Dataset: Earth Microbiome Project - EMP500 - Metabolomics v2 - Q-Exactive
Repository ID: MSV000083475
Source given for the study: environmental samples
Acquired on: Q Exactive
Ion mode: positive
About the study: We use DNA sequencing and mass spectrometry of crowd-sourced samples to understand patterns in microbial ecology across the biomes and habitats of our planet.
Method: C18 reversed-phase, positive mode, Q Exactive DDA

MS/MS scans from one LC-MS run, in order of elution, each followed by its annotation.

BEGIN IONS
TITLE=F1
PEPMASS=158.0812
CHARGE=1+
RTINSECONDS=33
84.0445 100 C4H6NO+ (C3H6O2 lost)
125.0024 77
158.0814 56 precursor
106.9919 38
130.0498 33 C5H8NO3+ (C2H4 lost)
97.0076 30
56.0499 15 C3H6N+ (C4H6O3 lost)
84.0809 14 C5H10N+ (C2H2O3 lost)
70.0654 12 C4H8N+ (C3H4O3 lost)
112.0758 9 C6H10NO+ (CH2O2 lost)
140.0700 7 C7H10NO2+ (H2O lost)
112.1122 6
146.9615 6
55.9349 6
88.0757 5 C4H10NO+ (C3H2O2 lost)
78.9971 5
116.0711 5 C5H10NO2+ (C2H2O lost)
128.9505 5
END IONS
The ion is C7H12NO3+.

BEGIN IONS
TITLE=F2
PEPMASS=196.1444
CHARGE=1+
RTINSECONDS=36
95.0603 100 C5H7N2+ (C5H11NO lost)
112.0868 59 C5H10N3+ (C5H8O lost)
196.1443 47 precursor
178.1337 17 C10H16N3+ (H2O lost)
136.0756 8 C8H10NO+ (C2H8N2 lost)
57.0703 5 C4H9+ (C6H9N3O lost)
END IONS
Likely formula C10H17N3O ([M+H]+, ion C10H18N3O+). Class: Fatty Acyls.

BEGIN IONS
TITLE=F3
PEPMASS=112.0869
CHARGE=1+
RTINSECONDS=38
95.0604 100 C5H7N2+ (NH3 lost)
112.0869 31 precursor
70.9421 11
83.0604 7 C4H7N2+ (CH3N lost)
88.9523 5
END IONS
The ion is C5H10N3+. Class: Organonitrogen compounds.

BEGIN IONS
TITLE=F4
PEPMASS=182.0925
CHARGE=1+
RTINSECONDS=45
126.0661 100 C5H8N3O+ (C3H4O lost)
83.0603 13 C4H7N2+ (C4H5NO2 lost)
164.0818 10 C8H10N3O+ (H2O lost)
95.0603 10 C5H7N2+ (C3H5NO2 lost)
136.0756 6
109.0395 5 C5H5N2O+ (C3H7NO lost)
136.0862 5 C7H10N3+ (CH2O2 lost)
134.0462 4
112.0865 4 C5H10N3+ (C3H2O2 lost)
END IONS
Likely formula C8H11N3O2 ([M+H]+, ion C8H12N3O2+).

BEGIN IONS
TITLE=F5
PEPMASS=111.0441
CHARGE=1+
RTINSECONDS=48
67.0546 100 C5H7+ (CO2 lost)
111.0440 55 precursor
83.0493 37 C5H7O+ (CO lost)
65.0389 36 C5H5+ (CH2O2 lost)
70.9420 28
95.0603 26
93.0333 23 C6H5O+ (H2O lost)
55.0547 14 C4H7+ (C2O2 lost)
83.0604 13
88.0043 10
97.0095 10
55.0184 9 C3H3O+ (C3H4O lost)
88.9522 9
106.9630 7
93.0699 6
56.9653 6
69.0700 5
87.0041 5
104.1130 4
END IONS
The ion is C6H7O2+.

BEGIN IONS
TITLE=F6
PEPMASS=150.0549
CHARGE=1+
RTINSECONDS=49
150.0549 100 precursor
94.0651 41 C6H8N+ (C2O2 lost)
122.0599 29 C7H8NO+ (CO lost)
106.0651 16 C7H8N+ (CO2 lost)
67.0546 10 C5H7+ (C3HNO2 lost)
122.0189 8
END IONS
The ion is C8H8NO2+. Class: Pyridines and derivatives.
Candidates for C8H9NO3 [M+H-H2O]+, with the chance of each: Pyridoxal, Cc1ncc(CO)c(C=O)c1O, p=30%; something else, p=70%

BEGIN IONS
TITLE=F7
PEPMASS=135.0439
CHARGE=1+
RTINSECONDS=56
107.0491 100 C7H7O+ (CO lost)
79.0544 82 C6H7+ (C2O2 lost)
107.0854 63
135.0444 41 precursor
91.0541 37 C7H7+ (CO2 lost)
105.0700 35
109.0647 15
93.0699 9
112.0386 7
103.0534 5
67.0543 5
83.0552 5
66.0226 5
END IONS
The ion is C8H7O2+.

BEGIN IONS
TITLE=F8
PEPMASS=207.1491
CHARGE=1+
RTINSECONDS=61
190.1225 100 C12H16NO+ (NH3 lost)
137.0596 50
109.0648 41 C7H9O+ (C5H10N2 lost)
55.0183 39 C3H3O+ (C9H16N2 lost)
72.0810 37 C4H10N+ (C8H9NO lost)
163.0389 28
111.0440 25
207.1491 24 precursor
81.0700 20 C6H9+ (C6H10N2O lost)
91.0543 17 C7H7+ (C5H12N2O lost)
120.0807 12 C8H10N+ (C4H9NO lost)
147.0801 11 C10H11O+ (C2H8N2 lost)
79.0543 9 C6H7+ (C6H12N2O lost)
153.0912 7
99.0440 5
93.0699 5 C7H9+ (C5H10N2O lost)
189.0907 5
END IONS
Likely formula C12H18N2O ([M+H]+, ion C12H19N2O+). Class: Benzene and substituted derivatives.
Candidates for C12H18N2O [M+H]+, with the chance of each: N-(4-aminobutyl)-2-phenylacetamide, NCCCCNC(=O)Cc1ccccc1 (in silico), p=20%; N-(4-aminobutyl)-4-methylbenzamide, Cc1ccc(C(=O)NCCCCN)cc1 (in silico), p=3%; something else, p=77%
